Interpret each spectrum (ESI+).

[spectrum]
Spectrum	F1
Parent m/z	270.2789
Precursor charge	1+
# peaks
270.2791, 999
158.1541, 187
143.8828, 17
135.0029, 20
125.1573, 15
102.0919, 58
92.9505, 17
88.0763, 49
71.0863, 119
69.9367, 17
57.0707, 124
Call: Likely formula C17H35NO ([M+H]+, ion C17H36NO+). RT = 471 s.
Peak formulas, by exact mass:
  m/z 57.0707 C4H9+
  m/z 71.0863 C5H11+
  m/z 88.0763 C4H10NO+
  m/z 102.0919 C5H12NO+
  m/z 158.1541 C9H20NO+
  m/z 270.2791 precursor
Ranked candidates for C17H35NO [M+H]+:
  N,N-bis(2-ethylhexyl)formamide, CCCCC(CC)CN(C=O)CC(CC)CCCC, p=0.28
  N,N-dioctylformamide, CCCCCCCCN(C=O)CCCCCCCC, p=0.06
  N-octylnonanamide, CCCCCCCCNC(=O)CCCCCCCC, p=0.04
  none of these, p=0.62

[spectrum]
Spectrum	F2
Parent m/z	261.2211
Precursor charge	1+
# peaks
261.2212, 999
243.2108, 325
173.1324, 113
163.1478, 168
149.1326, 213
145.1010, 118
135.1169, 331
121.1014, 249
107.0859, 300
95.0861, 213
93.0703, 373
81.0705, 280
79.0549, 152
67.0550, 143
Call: Ion formula C18H29O+; adduct and structure open. RT = 413 s.
Peak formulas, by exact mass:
  m/z 67.0550 C5H7+
  m/z 79.0549 C6H7+
  m/z 81.0705 C6H9+
  m/z 93.0703 C7H9+
  m/z 95.0861 C7H11+
  m/z 107.0859 C8H11+
  m/z 121.1014 C9H13+
  m/z 135.1169 C10H15+
  m/z 145.1010 C11H13+
  m/z 149.1326 C11H17+
  m/z 163.1478 C12H19+ loss of C6H10O
  m/z 173.1324 C13H17+ loss of C5H12O
  m/z 243.2108 C18H27+ loss of H2O
  m/z 261.2212 precursor

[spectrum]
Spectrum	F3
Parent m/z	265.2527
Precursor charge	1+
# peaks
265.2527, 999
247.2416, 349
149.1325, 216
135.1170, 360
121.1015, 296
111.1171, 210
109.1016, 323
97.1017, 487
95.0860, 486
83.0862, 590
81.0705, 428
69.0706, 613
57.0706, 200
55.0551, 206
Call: Likely formula C18H34O2 ([M+H-H2O]+, ion C18H33O+). Likely class: Fatty Acyls. RT = 466 s.
Peak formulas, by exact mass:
  m/z 55.0551 C4H7+
  m/z 57.0706 C4H9+
  m/z 69.0706 C5H9+
  m/z 81.0705 C6H9+
  m/z 83.0862 C6H11+
  m/z 95.0860 C7H11+
  m/z 97.1017 C7H13+
  m/z 109.1016 C8H13+
  m/z 111.1171 C8H15+
  m/z 121.1015 C9H13+
  m/z 135.1170 C10H15+
  m/z 149.1325 C11H17+
  m/z 247.2416 C18H31+ loss of H2O
  m/z 265.2527 precursor

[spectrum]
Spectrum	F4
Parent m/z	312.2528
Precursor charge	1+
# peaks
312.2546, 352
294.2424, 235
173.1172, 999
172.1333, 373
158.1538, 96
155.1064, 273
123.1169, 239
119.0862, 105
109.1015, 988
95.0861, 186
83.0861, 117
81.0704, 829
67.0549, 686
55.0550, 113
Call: Ion formula C18H34NO3+; adduct and structure open. RT = 422 s.
Peak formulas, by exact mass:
  m/z 55.0550 C4H7+
  m/z 67.0549 C5H7+
  m/z 81.0704 C6H9+
  m/z 83.0861 C6H11+
  m/z 95.0861 C7H11+
  m/z 109.1015 C8H13+
  m/z 119.0862 C9H11+
  m/z 123.1169 C9H15+
  m/z 155.1064 C9H15O2+
  m/z 158.1538 C9H20NO+
  m/z 172.1333 C9H18NO2+
  m/z 173.1172 C9H17O3+
  m/z 312.2546 precursor

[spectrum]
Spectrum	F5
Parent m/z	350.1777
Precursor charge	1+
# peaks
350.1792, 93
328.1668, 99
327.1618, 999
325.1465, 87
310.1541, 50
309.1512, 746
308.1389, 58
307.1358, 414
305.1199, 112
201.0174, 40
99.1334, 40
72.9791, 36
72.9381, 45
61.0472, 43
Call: Unassigned. RT = 461 s

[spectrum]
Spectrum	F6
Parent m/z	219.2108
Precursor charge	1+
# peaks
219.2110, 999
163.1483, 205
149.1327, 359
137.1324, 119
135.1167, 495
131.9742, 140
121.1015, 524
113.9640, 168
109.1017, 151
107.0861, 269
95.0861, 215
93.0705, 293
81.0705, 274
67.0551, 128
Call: Ion formula C16H27+; adduct and structure open. RT = 462 s.
Peak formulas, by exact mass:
  m/z 67.0551 C5H7+
  m/z 81.0705 C6H9+
  m/z 93.0705 C7H9+
  m/z 95.0861 C7H11+
  m/z 107.0861 C8H11+
  m/z 109.1017 C8H13+
  m/z 121.1015 C9H13+ loss of C7H14
  m/z 135.1167 C10H15+ loss of C6H12
  m/z 137.1324 C10H17+ loss of C6H10
  m/z 149.1327 C11H17+ loss of C5H10
  m/z 163.1483 C12H19+ loss of C4H8
  m/z 219.2110 precursor

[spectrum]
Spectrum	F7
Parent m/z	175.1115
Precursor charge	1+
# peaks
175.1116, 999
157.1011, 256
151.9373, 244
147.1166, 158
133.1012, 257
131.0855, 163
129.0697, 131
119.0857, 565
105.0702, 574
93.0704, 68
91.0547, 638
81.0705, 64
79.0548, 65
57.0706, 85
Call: Ion formula C12H15O+; adduct and structure open. RT = 395 s.
Peak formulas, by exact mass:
  m/z 57.0706 C4H9+
  m/z 79.0548 C6H7+ loss of C6H8O
  m/z 81.0705 C6H9+ loss of C6H6O
  m/z 91.0547 C7H7+ loss of C5H8O
  m/z 93.0704 C7H9+ loss of C5H6O
  m/z 105.0702 C8H9+ loss of C4H6O
  m/z 119.0857 C9H11+ loss of C3H4O
  m/z 129.0697 C10H9+ loss of C2H6O
  m/z 131.0855 C10H11+ loss of C2H4O
  m/z 133.1012 C10H13+ loss of C2H2O
  m/z 147.1166 C11H15+ loss of CO
  m/z 157.1011 C12H13+ loss of H2O
  m/z 175.1116 precursor

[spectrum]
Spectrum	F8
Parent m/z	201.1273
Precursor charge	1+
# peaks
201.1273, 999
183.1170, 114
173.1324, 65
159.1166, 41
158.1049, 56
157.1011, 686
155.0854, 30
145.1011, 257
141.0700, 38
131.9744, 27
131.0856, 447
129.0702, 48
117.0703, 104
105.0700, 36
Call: Ion formula C14H17O+; adduct and structure open. RT = 395 s.
Peak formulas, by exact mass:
  m/z 105.0700 C8H9+ loss of C6H8O
  m/z 117.0703 C9H9+ loss of C5H8O
  m/z 129.0702 C10H9+ loss of C4H8O
  m/z 131.0856 C10H11+ loss of C4H6O
  m/z 141.0700 C11H9+ loss of C3H8O
  m/z 145.1011 C11H13+ loss of C3H4O
  m/z 155.0854 C12H11+ loss of C2H6O
  m/z 157.1011 C12H13+ loss of C2H4O
  m/z 159.1166 C12H15+ loss of C2H2O
  m/z 173.1324 C13H17+ loss of CO
  m/z 183.1170 C14H15+ loss of H2O
  m/z 201.1273 precursor

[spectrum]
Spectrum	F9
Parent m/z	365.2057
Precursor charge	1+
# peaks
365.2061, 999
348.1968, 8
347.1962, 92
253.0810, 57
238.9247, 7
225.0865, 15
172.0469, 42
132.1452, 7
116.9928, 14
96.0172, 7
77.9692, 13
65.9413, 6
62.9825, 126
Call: No confident match or formula. RT = 395 s

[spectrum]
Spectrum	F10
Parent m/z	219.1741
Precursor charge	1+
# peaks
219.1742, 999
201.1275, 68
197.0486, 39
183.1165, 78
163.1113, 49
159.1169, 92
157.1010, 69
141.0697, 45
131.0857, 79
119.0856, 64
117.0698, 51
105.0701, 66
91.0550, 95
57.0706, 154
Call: Likely formula C15H22O ([M+H]+, ion C15H23O+). RT = 394 s.
Peak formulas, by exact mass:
  m/z 57.0706 C4H9+
  m/z 91.0550 C7H7+
  m/z 105.0701 C8H9+
  m/z 117.0698 C9H9+
  m/z 119.0856 C9H11+
  m/z 131.0857 C10H11+ loss of C5H12O
  m/z 157.1010 C12H13+ loss of C3H10O
  m/z 159.1169 C12H15+ loss of C3H8O
  m/z 163.1113 C11H15O+ loss of C4H8
  m/z 219.1742 precursor
Ranked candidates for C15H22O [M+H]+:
  3,5-Di-tert-butylbenzaldehyde, CC(C)(C)c1cc(C=O)cc(C(C)(C)C)c1, p=0.15
  none of these, p=0.85

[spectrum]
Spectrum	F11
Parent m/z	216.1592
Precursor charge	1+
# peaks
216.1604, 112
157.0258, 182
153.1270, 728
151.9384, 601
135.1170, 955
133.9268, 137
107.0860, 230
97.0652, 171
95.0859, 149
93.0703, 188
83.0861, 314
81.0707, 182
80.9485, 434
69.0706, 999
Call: Ion formula C11H22NO3+; adduct and structure open. RT = 422 s.
Peak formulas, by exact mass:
  m/z 69.0706 C5H9+
  m/z 81.0707 C6H9+
  m/z 83.0861 C6H11+
  m/z 93.0703 C7H9+
  m/z 95.0859 C7H11+
  m/z 97.0652 C6H9O+
  m/z 107.0860 C8H11+
  m/z 135.1170 C10H15+ loss of CH7NO3
  m/z 153.1270 C10H17O+ loss of CH5NO2
  m/z 216.1604 precursor

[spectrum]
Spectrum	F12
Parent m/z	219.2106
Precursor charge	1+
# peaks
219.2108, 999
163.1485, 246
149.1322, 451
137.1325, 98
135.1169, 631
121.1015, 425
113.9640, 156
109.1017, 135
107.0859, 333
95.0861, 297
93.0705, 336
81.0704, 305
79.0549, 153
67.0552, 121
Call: Ion formula C16H27+; adduct and structure open. RT = 424 s.
Peak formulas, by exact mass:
  m/z 67.0552 C5H7+
  m/z 79.0549 C6H7+
  m/z 81.0704 C6H9+
  m/z 93.0705 C7H9+
  m/z 95.0861 C7H11+
  m/z 107.0859 C8H11+
  m/z 109.1017 C8H13+
  m/z 121.1015 C9H13+ loss of C7H14
  m/z 135.1169 C10H15+ loss of C6H12
  m/z 137.1325 C10H17+ loss of C6H10
  m/z 149.1322 C11H17+ loss of C5H10
  m/z 163.1485 C12H19+ loss of C4H8
  m/z 219.2108 precursor

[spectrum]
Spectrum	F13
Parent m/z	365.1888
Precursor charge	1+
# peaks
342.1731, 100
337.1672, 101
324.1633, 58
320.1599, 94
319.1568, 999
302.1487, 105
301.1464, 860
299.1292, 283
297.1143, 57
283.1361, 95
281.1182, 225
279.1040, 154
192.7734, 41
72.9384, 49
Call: No confident match or formula. RT = 451 s

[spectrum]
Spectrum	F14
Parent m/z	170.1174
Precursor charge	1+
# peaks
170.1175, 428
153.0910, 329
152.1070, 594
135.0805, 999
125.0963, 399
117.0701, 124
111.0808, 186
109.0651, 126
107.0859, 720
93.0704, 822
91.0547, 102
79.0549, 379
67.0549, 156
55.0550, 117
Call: Ion formula C9H16NO2+; adduct and structure open. RT = 421 s.
Peak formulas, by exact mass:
  m/z 55.0550 C4H7+
  m/z 67.0549 C5H7+
  m/z 79.0549 C6H7+ loss of C3H9NO2
  m/z 91.0547 C7H7+ loss of C2H9NO2
  m/z 93.0704 C7H9+ loss of C2H7NO2
  m/z 107.0859 C8H11+ loss of CH5NO2
  m/z 109.0651 C7H9O+ loss of C2H7NO
  m/z 111.0808 C7H11O+ loss of C2H5NO
  m/z 117.0701 C9H9+ loss of 2 H2O + NH3
  m/z 125.0963 C8H13O+ loss of CH3NO
  m/z 135.0805 C9H11O+ loss of H2O + NH3
  m/z 152.1070 C9H14NO+ loss of H2O
  m/z 153.0910 C9H13O2+ loss of NH3
  m/z 170.1175 precursor

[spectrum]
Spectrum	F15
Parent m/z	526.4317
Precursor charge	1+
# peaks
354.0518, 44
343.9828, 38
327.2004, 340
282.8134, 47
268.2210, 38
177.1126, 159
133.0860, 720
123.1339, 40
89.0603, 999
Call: Likely formula C27H56O8 ([M+NH4]+, ion C27H60NO8+). Likely class: Organooxygen compounds. RT = 441 s.
Ranked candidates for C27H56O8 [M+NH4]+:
  CCCCCCCCCCCCCOCCOCCOCCOCCOCCOCCOCCO, p=0.19
  CCCCCCCCCCCC(C)OCCOCCOCCOCCOCCOCCOCCO (in silico), p=0.10
  none of these, p=0.71

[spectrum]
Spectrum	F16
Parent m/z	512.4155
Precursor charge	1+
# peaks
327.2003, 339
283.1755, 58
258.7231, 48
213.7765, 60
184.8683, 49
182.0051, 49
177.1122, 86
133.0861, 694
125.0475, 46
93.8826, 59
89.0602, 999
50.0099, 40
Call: Likely formula C26H54O8 ([M+NH4]+, ion C26H58NO8+). Likely class: Organooxygen compounds. RT = 418 s.
Peak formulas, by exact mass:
  m/z 89.0602 C4H9O2+
  m/z 133.0861 C6H13O3+
  m/z 177.1122 C8H17O4+
  m/z 283.1755 C12H27O7+
Ranked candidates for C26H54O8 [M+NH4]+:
  Dodecylheptaglycol, CCCCCCCCCCCCOCCOCCOCCOCCOCCOCCOCCO, p=0.30
  CCCCCCCCCCC(C)OCCOCCOCCOCCOCCOCCOCCO (in silico), p=0.05
  none of these, p=0.65

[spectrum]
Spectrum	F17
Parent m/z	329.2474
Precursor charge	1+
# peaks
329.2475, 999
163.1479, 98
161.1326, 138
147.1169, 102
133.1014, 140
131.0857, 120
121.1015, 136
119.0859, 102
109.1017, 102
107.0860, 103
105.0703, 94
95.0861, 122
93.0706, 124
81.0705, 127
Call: Ion formula C22H33O2+; adduct and structure open. Likely class: Fatty Acyls. RT = 464 s.
Peak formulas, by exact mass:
  m/z 81.0705 C6H9+
  m/z 93.0706 C7H9+
  m/z 95.0861 C7H11+
  m/z 105.0703 C8H9+
  m/z 107.0860 C8H11+
  m/z 109.1017 C8H13+
  m/z 119.0859 C9H11+
  m/z 121.1015 C9H13+
  m/z 131.0857 C10H11+
  m/z 133.1014 C10H13+
  m/z 147.1169 C11H15+
  m/z 161.1326 C12H17+
  m/z 163.1479 C12H19+
  m/z 329.2475 precursor

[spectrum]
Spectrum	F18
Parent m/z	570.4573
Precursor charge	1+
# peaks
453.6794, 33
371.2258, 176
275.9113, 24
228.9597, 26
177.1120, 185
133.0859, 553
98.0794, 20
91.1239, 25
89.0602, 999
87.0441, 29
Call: Likely formula C29H60O9 ([M+NH4]+, ion C29H64NO9+). Likely class: Organooxygen compounds. RT = 440 s.
Peak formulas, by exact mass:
  m/z 89.0602 C4H9O2+
  m/z 133.0859 C6H13O3+
  m/z 177.1120 C8H17O4+
Ranked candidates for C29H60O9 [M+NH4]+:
  CCCCCCCCCCCC(C)OCCOCCOCCOCCOCCOCCOCCOCCO, p=0.26
  CCCCCCCCCCCCCOCCOCCOCCOCCOCCOCCOCCOCCO, p=0.14
  CCCCCCCCCCC(CC)OCCOCCOCCOCCOCCOCCOCCOCCO (in silico), p=0.04
  CCCCCCC(CCCCCC)OCCOCCOCCOCCOCCOCCOCCOCCO (in silico), p=0.03
  none of these, p=0.53

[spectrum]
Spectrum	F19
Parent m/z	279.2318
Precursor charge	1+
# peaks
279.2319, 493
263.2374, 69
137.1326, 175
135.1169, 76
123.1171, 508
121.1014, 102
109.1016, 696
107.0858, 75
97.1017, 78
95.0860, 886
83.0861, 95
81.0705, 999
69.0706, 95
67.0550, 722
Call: Ion formula C18H31O2+; adduct and structure open. Likely class: Fatty Acyls. RT = 448 s.
Peak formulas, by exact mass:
  m/z 67.0550 C5H7+
  m/z 69.0706 C5H9+
  m/z 81.0705 C6H9+
  m/z 83.0861 C6H11+
  m/z 95.0860 C7H11+
  m/z 97.1017 C7H13+
  m/z 107.0858 C8H11+
  m/z 109.1016 C8H13+
  m/z 121.1014 C9H13+
  m/z 123.1171 C9H15+
  m/z 135.1169 C10H15+
  m/z 137.1326 C10H17+
  m/z 279.2319 precursor

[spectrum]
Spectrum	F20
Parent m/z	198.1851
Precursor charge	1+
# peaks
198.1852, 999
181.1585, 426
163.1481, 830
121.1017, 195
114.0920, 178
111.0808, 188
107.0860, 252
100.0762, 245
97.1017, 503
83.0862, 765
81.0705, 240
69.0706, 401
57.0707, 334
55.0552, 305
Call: Ion formula C12H24NO+; adduct and structure open. RT = 468 s.
Peak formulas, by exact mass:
  m/z 55.0552 C4H7+
  m/z 57.0707 C4H9+
  m/z 69.0706 C5H9+
  m/z 81.0705 C6H9+
  m/z 83.0862 C6H11+
  m/z 97.1017 C7H13+
  m/z 100.0762 C5H10NO+ loss of C7H14
  m/z 107.0860 C8H11+ loss of C4H13NO
  m/z 111.0808 C7H11O+ loss of C5H13N
  m/z 114.0920 C6H12NO+ loss of C6H12
  m/z 121.1017 C9H13+ loss of C3H11NO
  m/z 163.1481 C12H19+ loss of H2O + NH3
  m/z 181.1585 C12H21O+ loss of NH3
  m/z 198.1852 precursor

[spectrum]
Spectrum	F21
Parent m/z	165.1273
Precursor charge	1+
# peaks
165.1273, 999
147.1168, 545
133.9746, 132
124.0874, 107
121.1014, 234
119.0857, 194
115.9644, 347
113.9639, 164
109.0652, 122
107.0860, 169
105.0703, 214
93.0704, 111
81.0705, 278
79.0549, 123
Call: Ion formula C11H17O+; adduct and structure open. RT = 400 s.
Peak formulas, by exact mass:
  m/z 79.0549 C6H7+ loss of C5H10O
  m/z 81.0705 C6H9+ loss of C5H8O
  m/z 93.0704 C7H9+ loss of C4H8O
  m/z 105.0703 C8H9+ loss of C3H8O
  m/z 107.0860 C8H11+ loss of C3H6O
  m/z 109.0652 C7H9O+ loss of C4H8
  m/z 119.0857 C9H11+ loss of C2H6O
  m/z 121.1014 C9H13+ loss of C2H4O
  m/z 147.1168 C11H15+ loss of H2O
  m/z 165.1273 precursor

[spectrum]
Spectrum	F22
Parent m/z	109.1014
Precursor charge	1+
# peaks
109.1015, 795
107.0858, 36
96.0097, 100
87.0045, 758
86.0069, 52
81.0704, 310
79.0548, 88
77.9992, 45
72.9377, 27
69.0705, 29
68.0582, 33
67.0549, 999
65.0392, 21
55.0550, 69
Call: Ion formula C8H13+; adduct and structure open. RT = 421 s.
Peak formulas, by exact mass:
  m/z 55.0550 C4H7+ loss of C4H6
  m/z 67.0549 C5H7+ loss of C3H6
  m/z 79.0548 C6H7+ loss of C2H6
  m/z 81.0704 C6H9+ loss of C2H4
  m/z 109.1015 precursor

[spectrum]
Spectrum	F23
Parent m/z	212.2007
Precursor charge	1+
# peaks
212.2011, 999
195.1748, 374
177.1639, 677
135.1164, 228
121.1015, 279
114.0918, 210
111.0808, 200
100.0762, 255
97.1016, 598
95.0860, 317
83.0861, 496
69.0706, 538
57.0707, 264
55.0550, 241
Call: Ion formula C13H26NO+; adduct and structure open. RT = 468 s.
Peak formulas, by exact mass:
  m/z 55.0550 C4H7+
  m/z 57.0707 C4H9+
  m/z 69.0706 C5H9+
  m/z 83.0861 C6H11+
  m/z 95.0860 C7H11+
  m/z 97.1016 C7H13+
  m/z 100.0762 C5H10NO+
  m/z 111.0808 C7H11O+
  m/z 114.0918 C6H12NO+ loss of C7H14
  m/z 135.1164 C10H15+ loss of C3H11NO
  m/z 177.1639 C13H21+ loss of H2O + NH3
  m/z 195.1748 C13H23O+ loss of NH3
  m/z 212.2011 precursor

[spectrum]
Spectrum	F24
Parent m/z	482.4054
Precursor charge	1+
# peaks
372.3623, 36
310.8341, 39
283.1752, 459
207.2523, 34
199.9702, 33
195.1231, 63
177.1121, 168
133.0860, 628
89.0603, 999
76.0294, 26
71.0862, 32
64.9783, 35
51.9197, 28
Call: Likely formula C25H52O7 ([M+NH4]+, ion C25H56NO7+). Likely class: Organooxygen compounds. RT = 443 s.
Peak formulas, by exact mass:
  m/z 195.1231 C8H19O5+
  m/z 283.1752 C12H27O7+
Ranked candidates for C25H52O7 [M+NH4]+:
  CCCCCCCCCCCCCOCCOCCOCCOCCOCCOCCO, p=0.28
  CCCCCCCCCCCC(C)OCCOCCOCCOCCOCCOCCO (in silico), p=0.06
  none of these, p=0.66

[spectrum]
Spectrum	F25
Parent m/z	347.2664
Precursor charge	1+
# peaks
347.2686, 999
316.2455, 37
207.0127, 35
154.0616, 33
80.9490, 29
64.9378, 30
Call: No annotation. RT = 400 s

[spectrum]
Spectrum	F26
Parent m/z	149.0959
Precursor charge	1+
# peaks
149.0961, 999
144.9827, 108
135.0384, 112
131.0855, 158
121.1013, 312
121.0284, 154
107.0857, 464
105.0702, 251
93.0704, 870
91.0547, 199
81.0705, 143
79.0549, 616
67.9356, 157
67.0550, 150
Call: Ion formula C10H13O+; adduct and structure open. RT = 395 s.
Peak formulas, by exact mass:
  m/z 67.0550 C5H7+ loss of C5H6O
  m/z 79.0549 C6H7+ loss of C4H6O
  m/z 81.0705 C6H9+ loss of C4H4O
  m/z 91.0547 C7H7+ loss of C3H6O
  m/z 93.0704 C7H9+ loss of C3H4O
  m/z 105.0702 C8H9+ loss of C2H4O
  m/z 107.0857 C8H11+ loss of C2H2O
  m/z 121.1013 C9H13+ loss of CO
  m/z 131.0855 C10H11+ loss of H2O
  m/z 149.0961 precursor

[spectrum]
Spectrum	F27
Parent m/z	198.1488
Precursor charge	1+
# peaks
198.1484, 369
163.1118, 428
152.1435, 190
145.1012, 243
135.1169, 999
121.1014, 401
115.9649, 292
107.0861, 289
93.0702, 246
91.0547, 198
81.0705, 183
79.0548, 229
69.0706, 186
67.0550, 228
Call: Ion formula C11H20NO2+; adduct and structure open. RT = 414 s.
Peak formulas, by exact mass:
  m/z 67.0550 C5H7+
  m/z 69.0706 C5H9+
  m/z 79.0548 C6H7+
  m/z 81.0705 C6H9+
  m/z 91.0547 C7H7+
  m/z 93.0702 C7H9+
  m/z 107.0861 C8H11+ loss of C3H9NO2
  m/z 121.1014 C9H13+ loss of C2H7NO2
  m/z 135.1169 C10H15+ loss of CH5NO2
  m/z 145.1012 C11H13+ loss of 2 H2O + NH3
  m/z 152.1435 C10H18N+ loss of CH2O2
  m/z 163.1118 C11H15O+ loss of H2O + NH3
  m/z 198.1484 precursor

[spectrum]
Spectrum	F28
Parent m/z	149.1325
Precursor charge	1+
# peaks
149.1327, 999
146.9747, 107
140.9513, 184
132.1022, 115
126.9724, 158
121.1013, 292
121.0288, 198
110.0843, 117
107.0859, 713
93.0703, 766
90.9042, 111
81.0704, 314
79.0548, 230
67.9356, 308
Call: Ion formula C11H17+; adduct and structure open. RT = 472 s.
Peak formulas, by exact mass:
  m/z 79.0548 C6H7+ loss of C5H10
  m/z 81.0704 C6H9+ loss of C5H8
  m/z 93.0703 C7H9+ loss of C4H8
  m/z 107.0859 C8H11+ loss of C3H6
  m/z 121.1013 C9H13+ loss of C2H4
  m/z 149.1327 precursor

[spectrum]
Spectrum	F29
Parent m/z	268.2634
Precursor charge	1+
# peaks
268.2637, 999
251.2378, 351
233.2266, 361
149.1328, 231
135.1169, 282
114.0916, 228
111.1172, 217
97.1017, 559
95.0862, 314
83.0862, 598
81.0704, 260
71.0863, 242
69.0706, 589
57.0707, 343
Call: Ion formula C17H34NO+; adduct and structure open. Likely class: Fatty Acyls. RT = 444 s.
Peak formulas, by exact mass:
  m/z 57.0707 C4H9+
  m/z 69.0706 C5H9+
  m/z 71.0863 C5H11+
  m/z 81.0704 C6H9+
  m/z 83.0862 C6H11+
  m/z 95.0862 C7H11+
  m/z 97.1017 C7H13+
  m/z 111.1172 C8H15+
  m/z 114.0916 C6H12NO+
  m/z 135.1169 C10H15+
  m/z 233.2266 C17H29+ loss of H2O + NH3
  m/z 251.2378 C17H31O+ loss of NH3
  m/z 268.2637 precursor

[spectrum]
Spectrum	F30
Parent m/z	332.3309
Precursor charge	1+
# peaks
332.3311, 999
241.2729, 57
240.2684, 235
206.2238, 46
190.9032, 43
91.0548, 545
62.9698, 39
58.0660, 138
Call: Benzyl-dimethyl-tetradecylammonium, CCCCCCCCCCCCCC[N+](C)(C)Cc1ccccc1 or a close isomer (C23H42N, [M]+). Likely class: Benzene and substituted derivatives. RT = 415 s.
Peak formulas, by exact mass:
  m/z 58.0660 C3H8N+
  m/z 91.0548 C7H7+
  m/z 240.2684 C16H34N+ loss of C7H8
  m/z 332.3311 precursor
Ranked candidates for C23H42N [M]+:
  Benzyl-dimethyl-tetradecylammonium, CCCCCCCCCCCCCC[N+](C)(C)Cc1ccccc1, p=0.96
  none of these, p=0.04

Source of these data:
Species: Rattus norvegicus
MS platform: Q Exactive
Preparation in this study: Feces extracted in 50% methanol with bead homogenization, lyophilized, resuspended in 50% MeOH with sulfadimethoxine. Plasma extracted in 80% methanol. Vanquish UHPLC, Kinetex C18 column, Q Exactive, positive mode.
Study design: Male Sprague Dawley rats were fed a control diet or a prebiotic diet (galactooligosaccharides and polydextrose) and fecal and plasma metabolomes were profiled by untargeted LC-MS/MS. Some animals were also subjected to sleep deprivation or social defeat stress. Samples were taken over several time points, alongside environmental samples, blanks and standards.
Extract: methanol-water methanol-water (4:1)
Time: time point 4
Treatment: prebiotic diet (GOS and polydextrose)
Method: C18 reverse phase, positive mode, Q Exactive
Sleep: sleep deprivation
Latitude and longitude as deposited: 42.06 N, 87.67 W
Material: blood plasma
Strain: Sprague Dawley
Data set: ONR Primary - Stool and Plasma
